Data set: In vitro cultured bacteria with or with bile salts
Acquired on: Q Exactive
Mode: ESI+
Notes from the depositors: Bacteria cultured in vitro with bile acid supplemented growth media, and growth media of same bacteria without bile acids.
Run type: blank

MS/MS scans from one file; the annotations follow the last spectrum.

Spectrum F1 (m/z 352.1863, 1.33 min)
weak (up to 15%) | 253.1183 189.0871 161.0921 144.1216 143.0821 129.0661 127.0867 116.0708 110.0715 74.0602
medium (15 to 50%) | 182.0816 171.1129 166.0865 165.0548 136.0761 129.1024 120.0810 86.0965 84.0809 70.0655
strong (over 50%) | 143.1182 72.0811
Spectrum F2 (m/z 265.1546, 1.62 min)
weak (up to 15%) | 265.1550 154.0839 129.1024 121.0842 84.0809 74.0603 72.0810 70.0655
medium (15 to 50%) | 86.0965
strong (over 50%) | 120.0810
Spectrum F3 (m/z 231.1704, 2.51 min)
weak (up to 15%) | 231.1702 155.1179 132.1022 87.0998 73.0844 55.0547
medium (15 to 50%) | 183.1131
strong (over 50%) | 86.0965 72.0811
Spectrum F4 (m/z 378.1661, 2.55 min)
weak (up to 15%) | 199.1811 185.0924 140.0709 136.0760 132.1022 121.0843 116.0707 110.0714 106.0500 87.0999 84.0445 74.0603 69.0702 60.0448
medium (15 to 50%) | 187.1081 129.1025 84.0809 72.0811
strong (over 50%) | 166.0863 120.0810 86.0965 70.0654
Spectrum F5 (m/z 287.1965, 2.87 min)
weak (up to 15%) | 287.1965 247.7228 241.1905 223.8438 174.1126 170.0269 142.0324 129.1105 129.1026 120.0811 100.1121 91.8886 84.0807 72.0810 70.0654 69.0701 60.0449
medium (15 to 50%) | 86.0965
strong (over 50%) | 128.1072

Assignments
F1 (352.1863): Ion C17H26N3O5+, likely [M+H]+ of C17H25N3O5; structure open.
Ranked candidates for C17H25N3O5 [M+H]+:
  51% Ala-Val-Tyr, CC(N)C(=O)NC(C(=O)NC(Cc1ccc(O)cc1)C(=O)O)C(C)C
  10% Val-Ala-Tyr, CC(NC(=O)C(N)C(C)C)C(=O)NC(Cc1ccc(O)cc1)C(=O)O
  8% Gly-Leu-Tyr, CC(C)CC(NC(=O)CN)C(=O)NC(Cc1ccc(O)cc1)C(=O)O
  31% not listed
Peaks:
  70.0655 = C4H8N+
  72.0811 = C4H10N+
  74.0602 = C3H8NO+
  84.0809 = C5H10N+
  86.0965 = C5H12N+
  110.0715 = C5H8N3+
  116.0708 = C5H10NO2+
  120.0810 = C8H10N+
  127.0867 = C6H11N2O+
  129.0661 = C5H9N2O2+
  129.1024 = C6H13N2O+
  136.0761 = C8H10NO+
  143.0821 = C6H11N2O2+
  143.1182 = C7H15N2O+
  161.0921 = C6H13N2O3+
  165.0548 = C9H9O3+
  166.0865 = C9H12NO2+
  171.1129 = C8H15N2O2+
  182.0816 = C9H12NO3+
  189.0871 = C7H13N2O4+
  253.1183 = C12H17N2O4+
F2 (265.1546): C14H20N2O3, [M+H]+: Phenylalanylvaline or an isomer (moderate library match). CC(C)C(NC(=O)C(N)Cc1ccccc1)C(=O)O.
Peaks:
  70.0655 = C4H8N+
  72.0810 = C4H10N+
  74.0603 = C3H8NO+
  84.0809 = C5H10N+
  86.0965 = C5H12N+
  120.0810 = C8H10N+
  129.1024 = C6H13N2O+
  265.1550 = C14H21N2O3+ (precursor)
F3 (231.1704): Formula C11H22N2O3, ion [M+H]+. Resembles ValylIsoleucine (C(C)C(C)C(NC(=O)C(N)C(C)C)C(=O)O) but not peak for peak; possibly an isomer. Class: Carboxylic acids and derivatives.
Peaks:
  55.0547 = C4H7+
  72.0811 = C4H10N+
  86.0965 = C5H12N+
  132.1022 = C6H14NO2+
  231.1702 = C11H23N2O3+ (precursor)
F4 (378.1661): Ion C18H24N3O6+, likely [M+H]+ of C18H23N3O6; structure open. (p = 0.81).
Peaks:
  60.0448 = C2H6NO+
  69.0702 = C5H9+
  70.0654 = C4H8N+
  72.0811 = C4H10N+
  74.0603 = C3H8NO+
  84.0445 = C4H6NO+
  84.0809 = C5H10N+
  86.0965 = C5H12N+
  106.0500 = C3H8NO3+
  110.0714 = C5H8N3+
  116.0707 = C5H10NO2+
  120.0810 = C8H10N+
  129.1025 = C6H13N2O+
  132.1022 = C6H14NO2+
  136.0760 = C8H10NO+
  140.0709 = C7H10NO2+
  166.0863 = C9H12NO2+
  185.0924 = C8H13N2O3+
  187.1081 = C8H15N2O3+
F5 (287.1965): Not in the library, but it fragments like Pro-ile (CCC(C)C(NC(=O)C1CCCN1)C(=O)O) offset by +58.0419 = +C3H6O. That gives C14H26N2O4 ([M+H]+). Treat the relationship as a lead only.
Peaks:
  69.0701 = C5H9+
  70.0654 = C4H8N+
  72.0810 = C4H10N+
  84.0807 = C5H10N+
  86.0965 = C5H12N+
  120.0811 = C8H10N+
  128.1072 = C7H14NO+
  129.1026 = C6H13N2O+
  174.1126 = C8H16NO3+
  241.1905 = C13H25N2O2+
  287.1965 = C14H27N2O4+ (precursor)
